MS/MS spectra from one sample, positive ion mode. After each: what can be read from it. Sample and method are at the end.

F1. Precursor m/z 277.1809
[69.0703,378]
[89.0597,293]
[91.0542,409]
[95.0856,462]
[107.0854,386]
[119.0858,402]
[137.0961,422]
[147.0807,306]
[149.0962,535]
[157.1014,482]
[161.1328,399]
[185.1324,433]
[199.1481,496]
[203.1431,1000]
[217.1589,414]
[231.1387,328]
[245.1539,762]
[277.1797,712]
Composition C17H25O3+; not identified further. It comes off at 5.0 min.
Peaks: 277.1797 precursor; 245.1539 C16H21O2+; 231.1387 C15H19O2+; 217.1589 C15H21O+; 203.1431 C14H19O+; 199.1481 C15H19+; 185.1324 C14H17+; 161.1328 C12H17+; 157.1014 C12H13+; 149.0962 C10H13O+; 147.0807 C10H11O+; 137.0961 C9H13O+; 119.0858 C9H11+; 107.0854 C8H11+; 95.0856 C7H11+; 91.0542 C7H7+; 69.0703 C5H9+

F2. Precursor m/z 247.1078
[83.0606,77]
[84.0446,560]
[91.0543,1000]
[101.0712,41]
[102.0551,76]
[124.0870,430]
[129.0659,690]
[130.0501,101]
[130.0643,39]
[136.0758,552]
Level 2: Antineoplaston A10 | C13H14N2O3 | [M+H]+ | O=C1CCC(NC(=O)Cc2ccccc2)C(=O)N1. Compound class: Organic acids and derivatives > Carboxylic acids and derivatives. It comes off at 5.1 min.
Peaks: 136.0758 C8H10NO+ (piece *NC(=O)Cc1ccccc1); 129.0659 C5H9N2O2+ (piece *NC1CCC(=O)NC1=O); 101.0712 C4H9N2O+; 91.0543 C7H7+ benzyl/tropylium; 84.0446 C4H6NO+; 83.0606 C4H7N2+

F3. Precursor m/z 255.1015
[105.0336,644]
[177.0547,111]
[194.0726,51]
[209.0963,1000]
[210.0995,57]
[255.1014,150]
C16H14O3, seen as [M+H]+. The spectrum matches Ketoprofen, CC(C(=O)O)c1cccc(C(=O)c2ccccc2)c1 (MSI level 2). Compound class: Benzene and substituted derivatives. It comes off at 5.1 min.
Peaks: 255.1014 precursor; 209.0963 C15H13O+; 177.0547 C10H9O3+ (piece *C(=O)c1cccc(C(C)C(=O)O)c1); 105.0336 C7H5O+ benzoyl

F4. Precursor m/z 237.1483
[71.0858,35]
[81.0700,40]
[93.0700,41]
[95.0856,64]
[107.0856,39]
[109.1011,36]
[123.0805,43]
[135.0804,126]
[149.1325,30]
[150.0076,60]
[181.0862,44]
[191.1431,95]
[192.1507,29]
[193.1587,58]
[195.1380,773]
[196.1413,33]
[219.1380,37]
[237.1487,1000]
Composition C14H21O3+; not identified further. It comes off at 5.1 min.
Peaks: 237.1487 precursor; 219.1380 C14H19O2+; 195.1380 C12H19O2+; 193.1587 C13H21O+; 191.1431 C13H19O+; 181.0862 C10H13O3+; 135.0804 C9H11O+; 123.0805 C8H11O+; 109.1011 C8H13+; 107.0856 C8H11+; 95.0856 C7H11+; 93.0700 C7H9+; 81.0700 C6H9+; 71.0858 C5H11+

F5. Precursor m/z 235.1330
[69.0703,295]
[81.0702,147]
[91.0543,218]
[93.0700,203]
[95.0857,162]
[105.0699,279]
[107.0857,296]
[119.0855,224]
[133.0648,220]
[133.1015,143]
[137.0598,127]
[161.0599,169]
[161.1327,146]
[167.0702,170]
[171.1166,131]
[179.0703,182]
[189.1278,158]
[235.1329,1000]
Composition C14H19O3+; not identified further. It comes off at 5.1 min.
Peaks: 235.1329 precursor; 189.1278 C13H17O+; 179.0703 C10H11O3+; 171.1166 C13H15+; 167.0702 C9H11O3+; 161.1327 C12H17+; 161.0599 C10H9O2+; 137.0598 C8H9O2+; 133.1015 C10H13+; 133.0648 C9H9O+; 119.0855 C9H11+; 107.0857 C8H11+; 105.0699 C8H9+; 95.0857 C7H11+; 93.0700 C7H9+; 91.0543 C7H7+; 81.0702 C6H9+; 69.0703 C5H9+
Structure candidates for C14H18O3 [M+H]+, most likely first: CC(C)=CCCC1=CCC2C(=O)OC(=O)C2C1, p=0.13; CC(C)=CC1CC(C)=C(C)C2C(=O)OC(=O)C12, p=0.05; CC(C)=CCC1C(C)=CCC2C(=O)OC(=O)C21, p=0.05; none of these, p=0.77

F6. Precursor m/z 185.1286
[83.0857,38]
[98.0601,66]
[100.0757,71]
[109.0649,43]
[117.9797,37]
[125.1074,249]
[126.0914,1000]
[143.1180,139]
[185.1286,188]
Composition C9H17N2O2+; not identified further. It comes off at 5.2 min.
Peaks: 185.1286 precursor; 143.1180 C7H15N2O+; 126.0914 C7H12NO+; 125.1074 C7H13N2+; 109.0649 C7H9O+; 100.0757 C5H10NO+; 98.0601 C5H8NO+

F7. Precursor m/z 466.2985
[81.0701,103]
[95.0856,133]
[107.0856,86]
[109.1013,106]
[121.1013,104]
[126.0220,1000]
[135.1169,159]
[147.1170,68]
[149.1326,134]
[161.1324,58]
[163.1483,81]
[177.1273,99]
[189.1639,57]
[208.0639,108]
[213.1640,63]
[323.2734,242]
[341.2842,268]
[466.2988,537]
Composition C26H44NO4S+; not identified further. Likely class: Steroids and steroid derivatives. It comes off at 5.2 min.
Peaks: 466.2988 precursor; 341.2842 C24H37O+; 323.2734 C24H35+; 213.1640 C16H21+; 208.0639 C7H14NO4S+; 189.1639 C14H21+; 177.1273 C12H17O+; 163.1483 C12H19+; 161.1324 C12H17+; 149.1326 C11H17+; 147.1170 C11H15+; 135.1169 C10H15+; 126.0220 C2H8NO3S+; 121.1013 C9H13+; 109.1013 C8H13+; 107.0856 C8H11+; 95.0856 C7H11+; 81.0701 C6H9+

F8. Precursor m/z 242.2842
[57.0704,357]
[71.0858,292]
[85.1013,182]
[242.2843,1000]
Composition C16H36N+; not identified further. Likely class: Organonitrogen compounds. It comes off at 5.2 min.
Peaks: 242.2843 precursor; 85.1013 C6H13+; 71.0858 C5H11+; 57.0704 C4H9+

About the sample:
Organism: Homo sapiens
Instrument: Q Exactive
Study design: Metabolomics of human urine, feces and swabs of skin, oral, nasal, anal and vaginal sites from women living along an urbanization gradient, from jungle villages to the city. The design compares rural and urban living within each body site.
This injection: clinical group: healthy; method: C18 positive ESI, Q Exactive; extract: methanol; material: urine
Dataset: Amerindians UrbanizationGradient
MassIVE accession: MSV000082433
